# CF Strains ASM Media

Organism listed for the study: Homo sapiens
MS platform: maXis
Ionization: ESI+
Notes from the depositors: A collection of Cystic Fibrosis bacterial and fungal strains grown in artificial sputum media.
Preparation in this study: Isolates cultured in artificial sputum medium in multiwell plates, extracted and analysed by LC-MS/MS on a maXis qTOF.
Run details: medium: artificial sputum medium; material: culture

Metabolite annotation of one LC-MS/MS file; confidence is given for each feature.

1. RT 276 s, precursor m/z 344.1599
strong (>30%): 203.083 [C11H11N2O2+] 159.055 [C9H7N2O+] 177.066 [C9H9N2O2+] 131.060 [C8H7N2+] 161.070 [C9H9N2O+] 185.068 133.076 [C8H9N2+] 215.081 [C12H11N2O2+]
medium (5-30%): 298.153 [C17H20N3O2+ (loss of CH2O2)] 184.062 [C8H10NO4+]
Annotation?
Best ion formula, uncertain: C18H22N3O4+.

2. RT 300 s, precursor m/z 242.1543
strong (>30%): 172.076 [C11H10NO+ (loss of C5H10)] 159.067
medium (5-30%): 184.078 242.155 [precursor] 130.067 [C9H8N+] 173.084 210.092 128.052 212.111 225.115
Identity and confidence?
The ion is C16H20NO+. Class: Quinolines and derivatives.

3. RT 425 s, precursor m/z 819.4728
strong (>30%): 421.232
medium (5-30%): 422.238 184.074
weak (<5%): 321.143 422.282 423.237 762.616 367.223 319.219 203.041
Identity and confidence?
The ion is C36H78NaO14P2+. Class: Organic phosphoric acids and derivatives.

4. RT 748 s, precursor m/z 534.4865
strong (>30%): 264.267 [C18H34N+]
medium (5-30%): 279.233 [C18H31O2+] 282.281 [C18H36NO+] 237.223 [C16H29O+] 280.234 235.209 284.332 [C19H42N+] 252.269 [C17H34N+] 281.298 532.305
Annotation?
Fragments are those of a ceramide. Mass fits Cer 18:1;O2/16:2, C34H63NO3, as [M+H]+. Double-bond positions are not determined.
